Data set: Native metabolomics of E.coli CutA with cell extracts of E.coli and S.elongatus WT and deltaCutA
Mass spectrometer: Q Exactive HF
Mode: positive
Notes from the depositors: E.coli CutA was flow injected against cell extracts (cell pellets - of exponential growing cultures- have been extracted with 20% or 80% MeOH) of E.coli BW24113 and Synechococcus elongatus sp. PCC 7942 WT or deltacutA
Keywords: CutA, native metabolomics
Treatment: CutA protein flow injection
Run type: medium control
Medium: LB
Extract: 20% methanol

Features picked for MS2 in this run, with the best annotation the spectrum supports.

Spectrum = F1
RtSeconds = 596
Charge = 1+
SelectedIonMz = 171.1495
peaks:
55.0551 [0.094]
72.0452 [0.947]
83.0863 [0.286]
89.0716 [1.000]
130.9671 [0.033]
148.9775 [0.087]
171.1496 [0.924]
Ion C9H19N2O+, likely [M+H]+ of C9H18N2O; structure open. Estimated probability 0.91.
Chance of each structure for C9H18N2O [M+H]+: 28% 3-Cyclohexyl-1,1-dimethylurea, CN(C)C(=O)NC1CCCCC1; 72% not listed

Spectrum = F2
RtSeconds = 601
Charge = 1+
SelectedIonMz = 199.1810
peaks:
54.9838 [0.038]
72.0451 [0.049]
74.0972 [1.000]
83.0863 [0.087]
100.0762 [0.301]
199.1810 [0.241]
Ion C11H23N2O+, likely [M+H]+ of C11H22N2O; structure open. Likely class: Organic carbonic acids and derivatives. Estimated probability 0.96.
Chance of each structure for C11H22N2O [M+H]+: 20% 3-cyclohexyl-1,1-diethylurea, CCN(CC)C(=O)NC1CCCCC1; 80% not listed

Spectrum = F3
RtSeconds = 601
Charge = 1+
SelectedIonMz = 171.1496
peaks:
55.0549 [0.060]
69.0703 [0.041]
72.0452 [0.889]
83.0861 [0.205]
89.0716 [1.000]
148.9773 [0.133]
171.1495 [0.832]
Ion C9H19N2O+, likely [M+H]+ of C9H18N2O; structure open. Estimated probability 0.90.
Chance of each structure for C9H18N2O [M+H]+: 28% 3-Cyclohexyl-1,1-dimethylurea, CN(C)C(=O)NC1CCCCC1; 72% not listed

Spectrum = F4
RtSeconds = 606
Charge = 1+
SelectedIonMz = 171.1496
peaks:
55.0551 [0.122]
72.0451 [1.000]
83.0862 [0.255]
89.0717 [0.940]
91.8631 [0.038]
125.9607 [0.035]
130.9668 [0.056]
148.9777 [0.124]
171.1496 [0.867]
Ion C9H19N2O+, likely [M+H]+ of C9H18N2O; structure open. Estimated probability 0.90.
Chance of each structure for C9H18N2O [M+H]+: 28% 3-Cyclohexyl-1,1-dimethylurea, CN(C)C(=O)NC1CCCCC1; 72% not listed

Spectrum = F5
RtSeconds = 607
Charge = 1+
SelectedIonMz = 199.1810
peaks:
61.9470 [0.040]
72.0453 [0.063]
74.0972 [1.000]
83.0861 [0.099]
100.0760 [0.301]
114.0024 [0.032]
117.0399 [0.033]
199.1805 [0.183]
Main product ions: 100.0760 C5H10NO+, 83.0861 C6H11+, 74.0972 C4H12N+. Ion C11H23N2O+, likely [M+H]+ of C11H22N2O; structure open. Likely class: Organic carbonic acids and derivatives. Estimated probability 0.96.
Chance of each structure for C11H22N2O [M+H]+: 20% 3-cyclohexyl-1,1-diethylurea, CCN(CC)C(=O)NC1CCCCC1; 80% not listed

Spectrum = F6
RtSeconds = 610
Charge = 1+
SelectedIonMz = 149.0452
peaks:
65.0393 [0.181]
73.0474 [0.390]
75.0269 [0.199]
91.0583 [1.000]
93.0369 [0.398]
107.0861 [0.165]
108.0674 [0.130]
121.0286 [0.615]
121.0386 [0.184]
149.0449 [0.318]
Not annotated.

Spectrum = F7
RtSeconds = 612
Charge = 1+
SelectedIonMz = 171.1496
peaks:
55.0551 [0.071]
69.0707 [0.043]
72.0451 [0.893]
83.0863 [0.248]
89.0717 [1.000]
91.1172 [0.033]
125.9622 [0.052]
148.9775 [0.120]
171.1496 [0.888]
Ion C9H19N2O+, likely [M+H]+ of C9H18N2O; structure open. Estimated probability 0.90.
Chance of each structure for C9H18N2O [M+H]+: 28% 3-Cyclohexyl-1,1-dimethylurea, CN(C)C(=O)NC1CCCCC1; 72% not listed

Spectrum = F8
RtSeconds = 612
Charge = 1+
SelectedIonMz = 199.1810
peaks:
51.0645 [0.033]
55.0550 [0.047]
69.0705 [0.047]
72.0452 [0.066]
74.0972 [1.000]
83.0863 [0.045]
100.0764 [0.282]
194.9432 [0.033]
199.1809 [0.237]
Ion C11H23N2O+, likely [M+H]+ of C11H22N2O; structure open. Likely class: Organic carbonic acids and derivatives. Estimated probability 0.96.
Chance of each structure for C11H22N2O [M+H]+: 20% 3-cyclohexyl-1,1-diethylurea, CCN(CC)C(=O)NC1CCCCC1; 80% not listed

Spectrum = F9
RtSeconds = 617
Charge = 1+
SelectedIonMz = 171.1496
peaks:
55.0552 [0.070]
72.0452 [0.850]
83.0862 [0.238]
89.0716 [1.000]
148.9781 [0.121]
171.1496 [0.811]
Ion C9H19N2O+, likely [M+H]+ of C9H18N2O; structure open. Estimated probability 0.91.
Chance of each structure for C9H18N2O [M+H]+: 28% 3-Cyclohexyl-1,1-dimethylurea, CN(C)C(=O)NC1CCCCC1; 72% not listed

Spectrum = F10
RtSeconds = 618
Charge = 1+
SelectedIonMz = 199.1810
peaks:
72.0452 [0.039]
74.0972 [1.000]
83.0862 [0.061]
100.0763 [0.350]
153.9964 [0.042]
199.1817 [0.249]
Ion C11H23N2O+, likely [M+H]+ of C11H22N2O; structure open. Likely class: Organic carbonic acids and derivatives. Estimated probability 0.96.
Chance of each structure for C11H22N2O [M+H]+: 20% 3-cyclohexyl-1,1-diethylurea, CCN(CC)C(=O)NC1CCCCC1; 80% not listed

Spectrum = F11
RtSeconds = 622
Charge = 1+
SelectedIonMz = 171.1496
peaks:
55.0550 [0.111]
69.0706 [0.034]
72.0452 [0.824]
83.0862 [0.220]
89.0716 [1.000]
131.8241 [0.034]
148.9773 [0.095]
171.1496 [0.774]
Ion C9H19N2O+, likely [M+H]+ of C9H18N2O; structure open. Estimated probability 0.91.
Chance of each structure for C9H18N2O [M+H]+: 28% 3-Cyclohexyl-1,1-dimethylurea, CN(C)C(=O)NC1CCCCC1; 72% not listed

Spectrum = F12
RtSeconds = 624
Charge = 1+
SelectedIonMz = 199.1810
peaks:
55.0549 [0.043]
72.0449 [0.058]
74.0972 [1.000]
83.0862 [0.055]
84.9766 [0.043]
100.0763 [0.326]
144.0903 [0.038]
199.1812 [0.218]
Fragments: 100.0763 C5H10NO+, 74.0972 C4H12N+. Ion C11H23N2O+, likely [M+H]+ of C11H22N2O; structure open. Estimated probability 0.96.
Chance of each structure for C11H22N2O [M+H]+: 20% 3-cyclohexyl-1,1-diethylurea, CCN(CC)C(=O)NC1CCCCC1; 80% not listed

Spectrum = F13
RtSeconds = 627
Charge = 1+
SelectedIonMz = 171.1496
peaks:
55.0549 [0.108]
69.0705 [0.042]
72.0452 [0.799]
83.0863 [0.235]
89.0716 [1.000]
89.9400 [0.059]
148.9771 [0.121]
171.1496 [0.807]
Ion C9H19N2O+, likely [M+H]+ of C9H18N2O; structure open. Estimated probability 0.90.
Chance of each structure for C9H18N2O [M+H]+: 28% 3-Cyclohexyl-1,1-dimethylurea, CN(C)C(=O)NC1CCCCC1; 72% not listed

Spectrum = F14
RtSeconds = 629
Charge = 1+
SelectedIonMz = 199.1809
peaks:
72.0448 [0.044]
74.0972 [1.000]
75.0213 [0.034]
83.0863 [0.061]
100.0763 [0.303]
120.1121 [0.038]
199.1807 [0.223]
Ion C11H23N2O+, likely [M+H]+ of C11H22N2O; structure open. Likely class: Organic carbonic acids and derivatives. Estimated probability 0.96.
Chance of each structure for C11H22N2O [M+H]+: 20% 3-cyclohexyl-1,1-diethylurea, CCN(CC)C(=O)NC1CCCCC1; 80% not listed

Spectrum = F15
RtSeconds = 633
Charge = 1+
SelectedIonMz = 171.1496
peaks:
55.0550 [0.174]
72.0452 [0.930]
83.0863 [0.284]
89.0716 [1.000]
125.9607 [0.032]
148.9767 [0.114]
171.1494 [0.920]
Fragment formulas: 89.0716 C3H9N2O+, 83.0863 C6H11+, 72.0452 C3H6NO+. Ion C9H19N2O+, likely [M+H]+ of C9H18N2O; structure open. Estimated probability 0.91.
Chance of each structure for C9H18N2O [M+H]+: 28% 3-Cyclohexyl-1,1-dimethylurea, CN(C)C(=O)NC1CCCCC1; 72% not listed

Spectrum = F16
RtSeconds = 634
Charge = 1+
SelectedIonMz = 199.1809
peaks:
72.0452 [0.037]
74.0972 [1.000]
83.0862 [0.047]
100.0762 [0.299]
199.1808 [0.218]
Ion C11H23N2O+, likely [M+H]+ of C11H22N2O; structure open. Likely class: Organic carbonic acids and derivatives. Estimated probability 0.96.
Chance of each structure for C11H22N2O [M+H]+: 20% 3-cyclohexyl-1,1-diethylurea, CCN(CC)C(=O)NC1CCCCC1; 80% not listed

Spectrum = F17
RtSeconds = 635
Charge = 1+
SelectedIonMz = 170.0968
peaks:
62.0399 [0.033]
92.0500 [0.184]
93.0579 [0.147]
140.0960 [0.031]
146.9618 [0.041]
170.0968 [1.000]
The ion is C12H12N+. Likely class: Benzene and substituted derivatives. Estimated probability 1.00.

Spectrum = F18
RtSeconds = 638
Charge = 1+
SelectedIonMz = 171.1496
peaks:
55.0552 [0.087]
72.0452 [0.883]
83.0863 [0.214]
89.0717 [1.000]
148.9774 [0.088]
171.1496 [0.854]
Ion C9H19N2O+, likely [M+H]+ of C9H18N2O; structure open. Estimated probability 0.91.
Chance of each structure for C9H18N2O [M+H]+: 28% 3-Cyclohexyl-1,1-dimethylurea, CN(C)C(=O)NC1CCCCC1; 72% not listed

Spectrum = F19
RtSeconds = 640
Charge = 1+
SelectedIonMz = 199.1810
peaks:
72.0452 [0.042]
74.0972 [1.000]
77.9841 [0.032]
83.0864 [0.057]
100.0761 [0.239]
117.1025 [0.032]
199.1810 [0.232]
Ion C11H23N2O+, likely [M+H]+ of C11H22N2O; structure open. Likely class: Organic carbonic acids and derivatives. Estimated probability 0.96.
Chance of each structure for C11H22N2O [M+H]+: 20% 3-cyclohexyl-1,1-diethylurea, CCN(CC)C(=O)NC1CCCCC1; 80% not listed

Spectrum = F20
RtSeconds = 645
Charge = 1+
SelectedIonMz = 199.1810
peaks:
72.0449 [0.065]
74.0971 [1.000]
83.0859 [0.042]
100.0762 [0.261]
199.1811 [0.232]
Ion C11H23N2O+, likely [M+H]+ of C11H22N2O; structure open. Likely class: Organic carbonic acids and derivatives. Estimated probability 0.96.
Chance of each structure for C11H22N2O [M+H]+: 20% 3-cyclohexyl-1,1-diethylurea, CCN(CC)C(=O)NC1CCCCC1; 80% not listed

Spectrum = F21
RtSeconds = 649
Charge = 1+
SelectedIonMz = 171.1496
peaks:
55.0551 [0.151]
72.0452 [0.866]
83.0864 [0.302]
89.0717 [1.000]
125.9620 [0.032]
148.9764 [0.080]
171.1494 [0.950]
Ion C9H19N2O+, likely [M+H]+ of C9H18N2O; structure open. Estimated probability 0.91.
Chance of each structure for C9H18N2O [M+H]+: 28% 3-Cyclohexyl-1,1-dimethylurea, CN(C)C(=O)NC1CCCCC1; 72% not listed

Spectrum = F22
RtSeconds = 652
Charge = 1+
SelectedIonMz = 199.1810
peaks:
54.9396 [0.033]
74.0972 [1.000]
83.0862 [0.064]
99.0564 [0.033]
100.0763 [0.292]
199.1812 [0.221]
Ion C11H23N2O+, likely [M+H]+ of C11H22N2O; structure open. Likely class: Organic carbonic acids and derivatives. Estimated probability 0.95.
Chance of each structure for C11H22N2O [M+H]+: 20% 3-cyclohexyl-1,1-diethylurea, CCN(CC)C(=O)NC1CCCCC1; 80% not listed
